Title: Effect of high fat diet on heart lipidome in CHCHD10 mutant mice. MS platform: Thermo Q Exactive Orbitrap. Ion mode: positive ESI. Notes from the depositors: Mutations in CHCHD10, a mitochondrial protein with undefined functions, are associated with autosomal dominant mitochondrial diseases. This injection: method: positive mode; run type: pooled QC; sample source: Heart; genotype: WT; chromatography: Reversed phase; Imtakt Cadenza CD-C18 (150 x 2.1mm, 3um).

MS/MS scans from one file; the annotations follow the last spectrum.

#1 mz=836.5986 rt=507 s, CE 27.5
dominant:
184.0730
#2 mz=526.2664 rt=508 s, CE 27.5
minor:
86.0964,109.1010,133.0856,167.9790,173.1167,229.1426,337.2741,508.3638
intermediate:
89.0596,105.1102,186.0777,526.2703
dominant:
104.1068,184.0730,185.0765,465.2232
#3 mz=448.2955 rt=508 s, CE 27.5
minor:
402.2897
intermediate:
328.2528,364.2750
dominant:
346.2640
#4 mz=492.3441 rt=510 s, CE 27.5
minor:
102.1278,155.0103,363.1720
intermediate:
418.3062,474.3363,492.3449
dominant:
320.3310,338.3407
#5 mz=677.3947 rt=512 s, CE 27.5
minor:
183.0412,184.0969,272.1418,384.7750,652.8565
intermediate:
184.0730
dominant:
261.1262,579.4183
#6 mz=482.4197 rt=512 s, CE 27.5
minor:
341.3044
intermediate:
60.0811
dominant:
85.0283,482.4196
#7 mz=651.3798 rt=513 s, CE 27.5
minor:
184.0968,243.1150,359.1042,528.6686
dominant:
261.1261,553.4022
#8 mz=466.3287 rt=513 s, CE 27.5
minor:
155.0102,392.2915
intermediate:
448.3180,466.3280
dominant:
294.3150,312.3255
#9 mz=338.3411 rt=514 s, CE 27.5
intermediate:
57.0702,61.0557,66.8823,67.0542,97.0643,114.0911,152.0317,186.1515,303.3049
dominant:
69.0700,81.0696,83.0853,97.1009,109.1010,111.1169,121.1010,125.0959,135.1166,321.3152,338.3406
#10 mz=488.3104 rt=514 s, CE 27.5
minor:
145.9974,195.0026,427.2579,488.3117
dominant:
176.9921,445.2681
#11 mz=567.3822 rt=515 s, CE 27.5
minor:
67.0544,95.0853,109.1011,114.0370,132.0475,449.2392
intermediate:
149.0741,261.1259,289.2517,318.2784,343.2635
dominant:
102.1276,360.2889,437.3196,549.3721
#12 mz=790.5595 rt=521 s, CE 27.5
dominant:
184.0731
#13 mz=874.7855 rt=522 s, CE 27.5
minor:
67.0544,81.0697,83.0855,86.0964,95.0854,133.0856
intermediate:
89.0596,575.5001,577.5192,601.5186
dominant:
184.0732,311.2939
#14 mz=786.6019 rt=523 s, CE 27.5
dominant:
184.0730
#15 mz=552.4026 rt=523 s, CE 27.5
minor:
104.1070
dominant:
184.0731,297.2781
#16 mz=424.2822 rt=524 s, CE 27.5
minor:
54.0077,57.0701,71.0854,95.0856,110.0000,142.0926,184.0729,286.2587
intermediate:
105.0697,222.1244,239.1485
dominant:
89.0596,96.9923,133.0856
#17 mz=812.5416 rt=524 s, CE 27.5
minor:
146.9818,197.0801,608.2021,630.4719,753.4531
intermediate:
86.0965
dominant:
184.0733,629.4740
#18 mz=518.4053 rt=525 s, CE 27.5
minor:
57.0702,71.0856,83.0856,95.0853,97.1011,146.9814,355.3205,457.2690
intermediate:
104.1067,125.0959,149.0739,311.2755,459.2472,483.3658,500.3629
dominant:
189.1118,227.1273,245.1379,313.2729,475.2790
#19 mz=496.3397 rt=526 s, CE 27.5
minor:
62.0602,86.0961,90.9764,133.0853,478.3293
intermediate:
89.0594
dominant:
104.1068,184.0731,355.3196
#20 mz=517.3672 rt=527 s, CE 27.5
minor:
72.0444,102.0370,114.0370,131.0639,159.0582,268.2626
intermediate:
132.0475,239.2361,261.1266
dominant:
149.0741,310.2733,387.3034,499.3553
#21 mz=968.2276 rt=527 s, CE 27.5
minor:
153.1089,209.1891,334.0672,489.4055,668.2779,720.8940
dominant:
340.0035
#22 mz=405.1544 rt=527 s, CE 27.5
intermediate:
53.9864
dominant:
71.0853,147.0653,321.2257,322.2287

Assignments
1 (836.5986): No confident match or formula.
2 (526.2664): Ion formula C23H47KNNaO6P+; adduct and structure open. This ion alone may not settle the call.
Fragment ions: 86.0964 C5H12N+; 104.1068 C5H14NO+; 109.1010 C8H13+; 173.1167 C9H17O3+; 526.2703 C23H47KNNaO6P+ (precursor)
3 (448.2955): No annotation.
4 (492.3441): Lipid LPE O-20:2 (C25H50NO6P, [M+H]+); chains and positions are not fixed.
Fragment ions: 102.1278 C6H16N+; 155.0103 C3H8O5P+; 320.3310 C22H42N+; 338.3407 C22H44NO+; 418.3062 C22H45NO4P+; 492.3449 C25H51NO6P+ (precursor)
5 (677.3947): No annotation.
6 (482.4197): Lipid: CAR 22:1 (C29H55NO4, [M+H]+).
Fragment ions: 60.0811 C3H10N+; 85.0283 C4H5O2+; 341.3044 C21H41O3+; 482.4196 C29H56NO4+ (precursor)
7 (651.3798): No confident match or formula.
8 (466.3287): Likely formula C23H48NO6P ([M+H]+, ion C23H49NO6P+). Class: Glycerophospholipids.
Fragment ions: 155.0102 C3H8O5P+; 294.3150 C20H40N+; 312.3255 C20H42NO+; 392.2915 C20H43NO4P+; 448.3180 C23H47NO5P+; 466.3280 C23H49NO6P+ (precursor)
9 (338.3411): Ion formula C22H44NO+; adduct and structure open. Class: Fatty Acyls. May be an in-source fragment of 4.
Fragment ions: 57.0702 C4H9+; 67.0542 C5H7+; 69.0700 C5H9+; 81.0696 C6H9+; 83.0853 C6H11+; 97.0643 C6H9O+; 97.1009 C7H13+; 109.1010 C8H13+; 111.1169 C8H15+; 114.0911 C6H12NO+; 121.1010 C9H13+; 125.0959 C8H13O+; 135.1166 C10H15+; 303.3049 C22H39+; 321.3152 C22H41O+; 338.3406 C22H44NO+ (precursor)
10 (488.3104): Ion formula C23H48NNaO6P+; adduct and structure open. Class: Glycerophospholipids.
Fragment ions: 145.9974 C2H6NNaO3P+; 176.9921 C3H7NaO5P+; 195.0026 C3H9NaO6P+; 427.2579 C21H41NaO5P+; 445.2681 C21H43NaO6P+; 488.3117 C23H48NNaO6P+ (precursor)
11 (567.3822): Likely formula C31H54N2O5S ([M+H]+, ion C31H55N2O5S+). Class: Fatty Acyls.
Fragment ions: 67.0544 C5H7+; 95.0853 C7H11+; 102.1276 C6H16N+; 109.1011 C8H13+; 114.0370 C5H8NS+; 132.0475 C5H10NOS+; 149.0741 C5H13N2OS+; 261.1259 C11H21N2O3S+; 289.2517 C20H33O+; 318.2784 C21H36NO+; 343.2635 C23H35O2+; 360.2889 C23H38NO2+; 437.3196 C25H45N2O2S+; 549.3721 C31H53N2O4S+
Structure candidates for C31H54N2O5S [M+H]+, most likely first: CCCCCC=CCC=CCC=CCCCCCCC(=O)SCCNC(=O)CCNC(=O)C(O)C(C)(C)CO (in silico), p=16%; other, p=84%
12 (790.5595): Likely formula C42H80NO10P ([M+H]+, ion C42H81NO10P+). Class: Glycerophospholipids.
13 (874.7855): triacylglycerol; TG 52:3; C55H100O6; [M+NH4]+.
Fragment ions: 67.0544 C5H7+; 81.0697 C6H9+; 83.0855 C6H11+; 95.0854 C7H11+; 311.2939 C20H39O2+; 577.5192 C37H69O4+; 601.5186 C39H69O4+
14 (786.6019): Fragments are those of a phosphatidylcholine. Mass fits PC 36:2, C44H84NO8P, as [M+H]+.
15 (552.4026): lysophosphatidylcholine; LPC 20:0; C28H58NO7P; [M+H]+. The spectrum gives chain length, not branching or attachment site.
Fragment ions: 104.1070 C5H14NO+; 297.2781 C19H37O2+
16 (424.2822): Ion formula C22H43KNO4+; adduct and structure open. This ion alone may not settle the call.
Fragment ions: 57.0701 C4H9+; 71.0854 C5H11+; 95.0856 C7H11+; 96.9923 C4HO3+; 105.0697 C8H9+; 110.0000 C3H5KNO+; 222.1244 C11H21KNO+
17 (812.5416): Ion formula C42H80NNaO10P+; adduct and structure open. Class: Glycerophospholipids. This ion alone may not settle the call.
Fragment ions: 86.0965 C5H12N+; 146.9818 C2H5NaO4P+; 197.0801 C10H13O4+
18 (518.4053): Ion formula C28H56NO7+; adduct and structure open. Class: Glycerolipids.
Fragment ions: 57.0702 C4H9+; 71.0856 C5H11+; 83.0856 C6H11+; 95.0853 C7H11+; 97.1011 C7H13+; 125.0959 C8H13O+; 189.1118 C9H17O4+; 227.1273 C12H19O4+; 245.1379 C12H21O5+; 313.2729 C19H37O3+; 355.3205 C22H43O3+; 483.3658 C28H51O6+
19 (496.3397): Ion formula C24H51NO7P+; adduct and structure open. Class: Glycerophospholipids.
Fragment ions: 62.0602 C2H8NO+; 86.0961 C5H12N+; 104.1068 C5H14NO+; 355.3196 C22H43O3+; 478.3293 C24H49NO6P+
20 (517.3672): Likely formula C27H52N2O5S ([M+H]+, ion C27H53N2O5S+). Class: Fatty Acyls.
Fragment ions: 72.0444 C3H6NO+; 102.0370 C4H8NS+; 114.0370 C5H8NS+; 131.0639 C5H11N2S+; 132.0475 C5H10NOS+; 149.0741 C5H13N2OS+; 159.0582 C6H11N2OS+; 239.2361 C16H31O+; 268.2626 C17H34NO+; 310.2733 C19H36NO2+; 387.3034 C21H43N2O2S+; 499.3553 C27H51N2O4S+
Structure candidates for C27H52N2O5S [M+H]+, most likely first: CCCCCCCCCCCCCCCC(=O)SCCNC(=O)CCNC(=O)C(O)C(C)(C)CO (in silico), p=14%; CC(C)CCCCCCCCCCCCC(=O)SCCNC(=O)CCNC(=O)C(O)C(C)(C)CO (in silico), p=3%; other, p=83%
21 (968.2276): No annotation.
22 (405.1544): Unknown.
